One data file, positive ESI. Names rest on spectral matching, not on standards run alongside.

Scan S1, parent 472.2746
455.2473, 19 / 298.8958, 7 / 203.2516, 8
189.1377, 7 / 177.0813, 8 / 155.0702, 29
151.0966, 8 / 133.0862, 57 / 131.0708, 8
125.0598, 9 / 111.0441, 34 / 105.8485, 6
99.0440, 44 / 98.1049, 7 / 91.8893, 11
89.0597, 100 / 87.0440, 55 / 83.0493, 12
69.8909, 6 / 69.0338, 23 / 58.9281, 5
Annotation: C20H42NO11+; most likely C20H38O11 as [M+NH4]+. No structure assigned. RT 2.5 min.
Peaks:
69.0338 = C4H5O+
83.0493 = C5H7O+
87.0440 = C4H7O2+
89.0597 = C4H9O2+
99.0440 = C5H7O2+
111.0441 = C6H7O2+
125.0598 = C7H9O2+
131.0708 = C6H11O3+
133.0862 = C6H13O3+
151.0966 = C6H15O4+
155.0702 = C8H11O3+
Ranked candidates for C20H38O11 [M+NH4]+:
OCCOCCOCCOCCOC1COC2C(OCCOCCOCCO)COC12 (in silico): 12%
OCCOCCOCCOCCOC=COC=COCCOCCOCCOCCO (in silico): 3%
none of these: 85%

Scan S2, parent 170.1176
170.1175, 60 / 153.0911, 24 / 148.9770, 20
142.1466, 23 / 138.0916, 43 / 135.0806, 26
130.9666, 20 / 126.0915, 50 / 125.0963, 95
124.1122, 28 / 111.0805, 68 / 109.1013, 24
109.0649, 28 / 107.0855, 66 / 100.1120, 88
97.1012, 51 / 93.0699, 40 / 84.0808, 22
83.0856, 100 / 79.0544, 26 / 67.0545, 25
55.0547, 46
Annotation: Composition C9H16NO2+; not identified further. Possibly formed in the source. RT 2.5 min.
Peaks:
55.0547 = C4H7+
67.0545 = C5H7+
79.0544 = C6H7+ (C3H9NO2 lost)
83.0856 = C6H11+ (C3H5NO2 lost)
84.0808 = C5H10N+ (C4H6O2 lost)
93.0699 = C7H9+ (C2H7NO2 lost)
97.1012 = C7H13+ (C2H3NO2 lost)
100.1120 = C6H14N+ (C3H2O2 lost)
107.0855 = C8H11+ (CH5NO2 lost)
109.0649 = C7H9O+ (C2H7NO lost)
109.1013 = C8H13+ (CH3NO2 lost)
111.0805 = C7H11O+ (C2H5NO lost)
124.1122 = C8H14N+ (CH2O2 lost)
125.0963 = C8H13O+ (CH3NO lost)
126.0915 = C7H12NO+ (C2H4O lost)
135.0806 = C9H11O+ (H2O + NH3 lost)
138.0916 = C8H12NO+ (CH4O lost)
153.0911 = C9H13O2+ (NH3 lost)
170.1175 = C9H16NO2+ precursor

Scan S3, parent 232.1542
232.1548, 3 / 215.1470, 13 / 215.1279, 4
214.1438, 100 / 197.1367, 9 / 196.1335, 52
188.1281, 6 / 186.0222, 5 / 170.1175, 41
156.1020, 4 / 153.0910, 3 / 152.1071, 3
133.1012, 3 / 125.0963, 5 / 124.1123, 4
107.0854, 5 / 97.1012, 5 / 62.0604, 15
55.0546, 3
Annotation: Composition C11H22NO4+; not identified further. RT 2.5 min.
Peaks:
62.0604 = C2H8NO+
97.1012 = C7H13+
107.0854 = C8H11+
124.1123 = C8H14N+
125.0963 = C8H13O+
170.1175 = C9H16NO2+ (C2H6O2 lost)
188.1281 = C9H18NO3+ (C2H4O lost)
196.1335 = C11H18NO2+ (2 H2O lost)
214.1438 = C11H20NO3+ (H2O lost)
232.1548 = C11H22NO4+ precursor

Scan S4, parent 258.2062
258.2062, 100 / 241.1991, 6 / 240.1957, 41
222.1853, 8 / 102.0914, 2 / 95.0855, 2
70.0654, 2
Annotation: C14H28NO3+; most likely C14H27NO3 as [M+H]+. No structure assigned. RT 2.5 min.
Peaks:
70.0654 = C4H8N+
95.0855 = C7H11+
102.0914 = C5H12NO+
222.1853 = C14H24NO+ (2 H2O lost)
240.1957 = C14H26NO2+ (H2O lost)
258.2062 = C14H28NO3+ precursor
Ranked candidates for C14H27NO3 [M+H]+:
CC1NC(CCCCCCCC(=O)O)CCC1O: 21%
none of these: 79%

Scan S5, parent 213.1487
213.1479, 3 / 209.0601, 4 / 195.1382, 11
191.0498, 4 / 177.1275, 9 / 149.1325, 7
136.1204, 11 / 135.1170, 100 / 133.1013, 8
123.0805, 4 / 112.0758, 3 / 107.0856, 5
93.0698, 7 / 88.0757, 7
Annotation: Composition C12H21O3+; not identified further. RT 2.6 min.
Peaks:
93.0698 = C7H9+
107.0856 = C8H11+
133.1013 = C10H13+ (C2H8O3 lost)
135.1170 = C10H15+ (C2H6O3 lost)
149.1325 = C11H17+ (CH2O2 + H2O lost)
177.1275 = C12H17O+ (2 H2O lost)
195.1382 = C12H19O2+ (H2O lost)
213.1479 = C12H21O3+ precursor

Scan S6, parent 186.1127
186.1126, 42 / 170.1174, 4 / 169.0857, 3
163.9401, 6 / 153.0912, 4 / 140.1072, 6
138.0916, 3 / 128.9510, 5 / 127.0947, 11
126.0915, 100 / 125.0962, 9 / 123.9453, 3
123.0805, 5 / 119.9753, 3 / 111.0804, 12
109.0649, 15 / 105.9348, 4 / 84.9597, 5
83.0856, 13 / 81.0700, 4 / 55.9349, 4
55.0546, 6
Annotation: Composition C9H16NO3+; not identified further. RT 2.6 min.
Peaks:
55.0546 = C4H7+
83.0856 = C6H11+
109.0649 = C7H9O+ (C2H7NO2 lost)
111.0804 = C7H11O+ (C2H5NO2 lost)
123.0805 = C8H11O+ (CH5NO2 lost)
125.0962 = C8H13O+ (CH3NO2 lost)
126.0915 = C7H12NO+ (C2H4O2 lost)
140.1072 = C8H14NO+ (CH2O2 lost)
186.1126 = C9H16NO3+ precursor

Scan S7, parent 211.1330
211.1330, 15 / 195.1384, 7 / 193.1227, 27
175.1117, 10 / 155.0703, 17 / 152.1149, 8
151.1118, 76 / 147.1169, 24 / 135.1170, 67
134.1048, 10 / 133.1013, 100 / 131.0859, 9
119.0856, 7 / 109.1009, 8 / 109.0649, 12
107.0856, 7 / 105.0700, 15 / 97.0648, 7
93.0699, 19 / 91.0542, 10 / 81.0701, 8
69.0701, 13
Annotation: Tentative: Jasmonic acid (C12H18O3, [M+H]+), CCC=CCC1C(=O)CCC1CC(=O)O, or a close isomer. Class: Fatty Acyls. RT 2.6 min.
Peaks:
69.0701 = C5H9+
81.0701 = C6H9+
91.0542 = C7H7+
93.0699 = C7H9+
97.0648 = C6H9O+
105.0700 = C8H9+
107.0856 = C8H11+
109.0649 = C7H9O+
109.1009 = C8H13+
119.0856 = C9H11+ (C3H8O3 lost)
131.0859 = C10H11+ (C2H8O3 lost)
133.1013 = C10H13+ (C2H6O3 lost)
147.1169 = C11H15+ (CH2O2 + H2O lost)
151.1118 = C10H15O+ (C2H4O2 lost)
155.0703 = C8H11O3+ (C4H8 lost)
175.1117 = C12H15O+ (2 H2O lost)
193.1227 = C12H17O2+ (H2O lost)
211.1330 = C12H19O3+ precursor

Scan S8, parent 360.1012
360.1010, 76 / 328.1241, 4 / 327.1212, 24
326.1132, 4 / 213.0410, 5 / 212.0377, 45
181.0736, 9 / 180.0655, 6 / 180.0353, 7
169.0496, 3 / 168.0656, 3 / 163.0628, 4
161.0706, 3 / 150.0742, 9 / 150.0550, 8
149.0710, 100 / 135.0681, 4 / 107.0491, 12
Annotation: Neutral formula C17H17N3O4S ([M+H]+); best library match Omeprazole sulfide 5-carboxylic acid, SMILES c1(C(=O)O)cnc(CSc2nc3cc(OC)ccc3[nH]2)c(C)c1OC. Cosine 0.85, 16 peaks. RT 2.6 min.
Peaks:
149.0710 = C8H9N2O+ (*c1nc2cc(OC)ccc2[nH]1)
150.0550 = C8H8NO2+
161.0706 = C9H9N2O+
180.0655 = C9H10NO3+ (*Cc1ncc(C(=O)O)c(OC)c1C)
212.0377 = C9H10NO3S+ (*SCc1ncc(C(=O)O)c(OC)c1C)
326.1132 = C17H16N3O4+ (H2S lost)
327.1212 = C17H17N3O4+•
360.1010 = C17H18N3O4S+ precursor

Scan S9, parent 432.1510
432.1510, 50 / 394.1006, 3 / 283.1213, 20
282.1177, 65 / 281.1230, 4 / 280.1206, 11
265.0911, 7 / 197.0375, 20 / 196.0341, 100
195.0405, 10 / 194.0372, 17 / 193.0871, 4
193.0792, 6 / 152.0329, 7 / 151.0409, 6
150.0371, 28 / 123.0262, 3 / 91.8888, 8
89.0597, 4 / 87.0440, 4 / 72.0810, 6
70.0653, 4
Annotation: Unassigned. RT 2.6 min.

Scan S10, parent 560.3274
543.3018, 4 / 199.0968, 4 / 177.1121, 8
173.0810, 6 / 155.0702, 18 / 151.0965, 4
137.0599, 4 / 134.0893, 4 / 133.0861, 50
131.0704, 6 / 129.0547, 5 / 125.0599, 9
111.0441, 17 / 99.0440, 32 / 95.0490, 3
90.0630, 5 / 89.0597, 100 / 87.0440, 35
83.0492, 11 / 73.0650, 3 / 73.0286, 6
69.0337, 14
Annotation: C24H50NO13+; most likely C24H46O13 as [M+NH4]+. No structure assigned. RT 2.6 min.
Peaks:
69.0337 = C4H5O+
73.0286 = C3H5O2+
83.0492 = C5H7O+
87.0440 = C4H7O2+
89.0597 = C4H9O2+
99.0440 = C5H7O2+
111.0441 = C6H7O2+
125.0599 = C7H9O2+
129.0547 = C6H9O3+
131.0704 = C6H11O3+
133.0861 = C6H13O3+
155.0702 = C8H11O3+
173.0810 = C8H13O4+
177.1121 = C8H17O4+

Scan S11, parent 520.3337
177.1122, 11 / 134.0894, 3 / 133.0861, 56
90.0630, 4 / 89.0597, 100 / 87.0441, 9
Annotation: Putatively undecaethylene glycol (C22H46O12, [M+NH4]+): OCCOCCOCCOCCOCCOCCOCCOCCOCCOCCOCCO. RT 2.7 min.
Peaks:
87.0441 = C4H7O2+
89.0597 = C4H9O2+ (*CCOCCO)
133.0861 = C6H13O3+ (*CCOCCOCCO)
177.1122 = C8H17O4+ (*CCOCCOCCOCCO)

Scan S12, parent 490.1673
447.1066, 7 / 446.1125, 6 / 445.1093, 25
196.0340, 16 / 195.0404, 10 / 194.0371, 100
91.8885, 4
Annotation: No confident match or formula. RT 2.7 min.

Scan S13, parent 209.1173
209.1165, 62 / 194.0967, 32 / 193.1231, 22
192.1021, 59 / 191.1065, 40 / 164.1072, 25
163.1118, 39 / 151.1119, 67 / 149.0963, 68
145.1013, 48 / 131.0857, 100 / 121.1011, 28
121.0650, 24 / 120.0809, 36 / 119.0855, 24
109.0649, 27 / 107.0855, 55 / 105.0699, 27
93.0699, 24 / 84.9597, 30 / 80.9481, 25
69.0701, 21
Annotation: The ion is best explained as C12H17O3+. RT 2.7 min.
Peaks:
69.0701 = C5H9+
93.0699 = C7H9+
105.0699 = C8H9+
107.0855 = C8H11+
109.0649 = C7H9O+
119.0855 = C9H11+ (C3H6O3 lost)
121.0650 = C8H9O+ (C4H8O2 lost)
121.1011 = C9H13+ (C3H4O3 lost)
131.0857 = C10H11+ (C2H6O3 lost)
145.1013 = C11H13+ (CH2O2 + H2O lost)
149.0963 = C10H13O+ (C2H4O2 lost)
151.1119 = C10H15O+ (C2H2O2 lost)
163.1118 = C11H15O+ (CH2O2 lost)
191.1065 = C12H15O2+ (H2O lost)
209.1165 = C12H17O3+ precursor

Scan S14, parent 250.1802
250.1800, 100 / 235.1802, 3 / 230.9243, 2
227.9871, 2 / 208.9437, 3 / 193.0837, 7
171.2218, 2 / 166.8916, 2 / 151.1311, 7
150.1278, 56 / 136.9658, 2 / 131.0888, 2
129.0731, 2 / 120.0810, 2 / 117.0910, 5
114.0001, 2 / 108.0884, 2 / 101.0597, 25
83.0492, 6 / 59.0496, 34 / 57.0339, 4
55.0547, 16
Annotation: Composition C15H24NO2+; not identified further. RT 2.7 min.
Peaks:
55.0547 = C4H7+
57.0339 = C3H5O+
59.0496 = C3H7O+
83.0492 = C5H7O+
101.0597 = C5H9O2+
117.0910 = C6H13O2+
150.1278 = C10H16N+
250.1800 = C15H24NO2+ precursor

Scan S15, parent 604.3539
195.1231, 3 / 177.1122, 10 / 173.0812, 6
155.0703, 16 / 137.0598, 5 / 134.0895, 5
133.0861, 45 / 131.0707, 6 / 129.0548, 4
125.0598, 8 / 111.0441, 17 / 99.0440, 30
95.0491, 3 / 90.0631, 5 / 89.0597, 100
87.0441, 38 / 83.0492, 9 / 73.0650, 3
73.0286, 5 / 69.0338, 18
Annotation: C26H54NO14+; most likely C26H50O14 as [M+NH4]+. No structure assigned. RT 2.7 min.
Peaks:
69.0338 = C4H5O+
73.0286 = C3H5O2+
83.0492 = C5H7O+
87.0441 = C4H7O2+
89.0597 = C4H9O2+
99.0440 = C5H7O2+
111.0441 = C6H7O2+
125.0598 = C7H9O2+
131.0707 = C6H11O3+
133.0861 = C6H13O3+
137.0598 = C8H9O2+
155.0703 = C8H11O3+
173.0812 = C8H13O4+
177.1122 = C8H17O4+

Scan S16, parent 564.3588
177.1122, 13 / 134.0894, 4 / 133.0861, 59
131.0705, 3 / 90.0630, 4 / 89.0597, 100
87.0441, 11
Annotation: C24H50O13, seen as [M+NH4]+. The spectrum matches dodecaethylene glycol, OCCOCCOCCOCCOCCOCCOCCOCCOCCOCCOCCOCCO (MSI level 2). RT 2.7 min.
Peaks:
87.0441 = C4H7O2+
89.0597 = C4H9O2+ (*CCOCCO)
131.0705 = C6H11O3+
133.0861 = C6H13O3+ (*CCOCCOCCO)
177.1122 = C8H17O4+ (*CCOCCOCCOCCO)

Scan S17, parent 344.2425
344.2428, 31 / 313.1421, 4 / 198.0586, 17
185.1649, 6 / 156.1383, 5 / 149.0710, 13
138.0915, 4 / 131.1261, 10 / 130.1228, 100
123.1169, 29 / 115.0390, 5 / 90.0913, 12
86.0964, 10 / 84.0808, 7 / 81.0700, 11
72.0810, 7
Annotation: C18H34NO5+; most likely C18H33NO5 as [M+H]+. No structure assigned. RT 2.8 min.
Peaks:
72.0810 = C4H10N+
81.0700 = C6H9+
84.0808 = C5H10N+
86.0964 = C5H12N+
90.0913 = C4H12NO+
115.0390 = C5H7O3+
123.1169 = C9H15+
130.1228 = C7H16NO+
156.1383 = C9H18NO+
344.2428 = C18H34NO5+ precursor

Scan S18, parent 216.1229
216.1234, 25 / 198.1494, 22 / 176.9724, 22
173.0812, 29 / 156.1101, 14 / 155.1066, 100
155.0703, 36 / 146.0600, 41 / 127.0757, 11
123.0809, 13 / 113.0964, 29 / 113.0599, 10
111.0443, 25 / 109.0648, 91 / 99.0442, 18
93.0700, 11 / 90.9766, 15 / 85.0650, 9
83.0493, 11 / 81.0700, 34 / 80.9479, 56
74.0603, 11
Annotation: Composition C10H18NO4+; not identified further. RT 2.8 min.
Peaks:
74.0603 = C3H8NO+
81.0700 = C6H9+
83.0493 = C5H7O+
85.0650 = C5H9O+
93.0700 = C7H9+
99.0442 = C5H7O2+
109.0648 = C7H9O+
111.0443 = C6H7O2+
113.0599 = C6H9O2+
113.0964 = C7H13O+
123.0809 = C8H11O+ (C2H7NO3 lost)
127.0757 = C7H11O2+ (C3H7NO2 lost)
146.0600 = C9H8NO+ (CH10O3 lost)
155.0703 = C8H11O3+ (C2H7NO lost)
155.1066 = C9H15O2+ (CH3NO2 lost)
173.0812 = C8H13O4+ (C2H5N lost)
216.1234 = C10H18NO4+ precursor

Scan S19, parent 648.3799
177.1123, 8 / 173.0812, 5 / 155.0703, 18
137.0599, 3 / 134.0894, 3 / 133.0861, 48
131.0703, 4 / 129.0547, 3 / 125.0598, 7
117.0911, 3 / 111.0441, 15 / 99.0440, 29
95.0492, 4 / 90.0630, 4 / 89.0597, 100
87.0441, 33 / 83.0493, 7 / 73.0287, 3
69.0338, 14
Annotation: C28H58NO15+; most likely C28H54O15 as [M+NH4]+. No structure assigned. RT 2.8 min.
Peaks:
69.0338 = C4H5O+
83.0493 = C5H7O+
87.0441 = C4H7O2+
89.0597 = C4H9O2+
99.0440 = C5H7O2+
111.0441 = C6H7O2+
125.0598 = C7H9O2+
131.0703 = C6H11O3+
133.0861 = C6H13O3+
155.0703 = C8H11O3+
173.0812 = C8H13O4+
177.1123 = C8H17O4+
Ranked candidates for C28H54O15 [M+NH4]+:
OCCOCCOCCOCCOCCOCCOC1COC2C(OCCOCCOCCOCCOCCO)COC12 (in silico): 14%
none of these: 86%

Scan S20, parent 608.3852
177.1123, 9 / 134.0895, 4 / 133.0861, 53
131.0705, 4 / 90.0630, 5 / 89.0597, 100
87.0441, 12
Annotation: Level 3: C26H54O14 | [M+NH4]+ | HO-PEG13-OH or isomer | OCCOCCOCCOCCOCCOCCOCCOCCOCCOCCOCCOCCOCCO. RT 2.8 min.
Peaks:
87.0441 = C4H7O2+
89.0597 = C4H9O2+
133.0861 = C6H13O3+
177.1123 = C8H17O4+

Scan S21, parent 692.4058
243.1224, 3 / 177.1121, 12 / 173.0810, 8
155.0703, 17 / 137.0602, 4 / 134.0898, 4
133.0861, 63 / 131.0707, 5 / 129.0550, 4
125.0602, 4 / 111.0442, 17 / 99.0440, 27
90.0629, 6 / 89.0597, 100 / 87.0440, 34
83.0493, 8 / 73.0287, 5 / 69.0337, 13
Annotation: C30H62NO16+; most likely C30H58O16 as [M+NH4]+. No structure assigned. RT 2.8 min.
Peaks:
69.0337 = C4H5O+
73.0287 = C3H5O2+
83.0493 = C5H7O+
87.0440 = C4H7O2+
89.0597 = C4H9O2+
99.0440 = C5H7O2+
111.0442 = C6H7O2+
125.0602 = C7H9O2+
131.0707 = C6H11O3+
133.0861 = C6H13O3+
155.0703 = C8H11O3+
173.0810 = C8H13O4+
177.1121 = C8H17O4+

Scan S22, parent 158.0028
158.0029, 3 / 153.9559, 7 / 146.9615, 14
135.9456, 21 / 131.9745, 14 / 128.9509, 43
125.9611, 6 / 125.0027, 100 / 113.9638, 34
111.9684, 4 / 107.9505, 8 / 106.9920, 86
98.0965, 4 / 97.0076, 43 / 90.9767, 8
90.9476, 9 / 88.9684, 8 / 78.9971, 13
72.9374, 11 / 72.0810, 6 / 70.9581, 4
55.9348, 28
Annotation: No annotation. RT 2.8 min.

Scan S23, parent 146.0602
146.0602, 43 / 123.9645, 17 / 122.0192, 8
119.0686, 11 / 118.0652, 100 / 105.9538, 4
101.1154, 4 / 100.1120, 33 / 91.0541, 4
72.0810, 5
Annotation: Composition C9H8NO+; not identified further. RT 2.9 min.
Peaks:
91.0541 = C7H7+ (C2HNO lost)
118.0652 = C8H8N+ (CO lost)
146.0602 = C9H8NO+ precursor

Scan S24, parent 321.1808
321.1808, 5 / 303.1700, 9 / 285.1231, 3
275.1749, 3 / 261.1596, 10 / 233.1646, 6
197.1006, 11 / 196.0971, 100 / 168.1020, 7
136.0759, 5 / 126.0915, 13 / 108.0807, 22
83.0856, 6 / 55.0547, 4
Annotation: Ion formula probably C17H25N2O4+. RT 3.0 min.
Peaks:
83.0856 = C6H11+
108.0807 = C7H10N+
126.0915 = C7H12NO+
136.0759 = C8H10NO+
168.1020 = C9H14NO2+
196.0971 = C10H14NO3+
233.1646 = C14H21N2O+ (C3H4O3 lost)
261.1596 = C15H21N2O2+ (C2H4O2 lost)
303.1700 = C17H23N2O3+ (H2O lost)
321.1808 = C17H25N2O4+ precursor

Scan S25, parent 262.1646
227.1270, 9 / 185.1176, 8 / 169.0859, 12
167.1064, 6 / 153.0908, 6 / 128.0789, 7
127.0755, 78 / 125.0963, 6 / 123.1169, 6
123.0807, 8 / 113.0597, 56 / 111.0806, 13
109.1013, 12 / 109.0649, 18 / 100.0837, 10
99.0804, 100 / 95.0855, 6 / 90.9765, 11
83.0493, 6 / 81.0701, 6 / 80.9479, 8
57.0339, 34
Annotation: C12H24NO5+; most likely C12H20O5 as [M+NH4]+. No structure assigned. RT 3.0 min.
Peaks:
57.0339 = C3H5O+
81.0701 = C6H9+
83.0493 = C5H7O+
95.0855 = C7H11+
99.0804 = C6H11O+
109.0649 = C7H9O+
109.1013 = C8H13+
111.0806 = C7H11O+
113.0597 = C6H9O2+
123.0807 = C8H11O+
123.1169 = C9H15+
125.0963 = C8H13O+
127.0755 = C7H11O2+
153.0908 = C9H13O2+
167.1064 = C10H15O2+ (C2H9NO3 lost)
169.0859 = C9H13O3+ (C3H11NO2 lost)
185.1176 = C10H17O3+ (C2H7NO2 lost)
227.1270 = C12H19O4+ (H2O + NH3 lost)

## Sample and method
Source: Homo sapiens
Instrument: Q Exactive
Clinical group: schizophrenia
Material: stool
Method: positive mode, Q Exactive
Data set: Schizophrenia and aging study
Keywords: Metabolomics, Stool, LC/MS
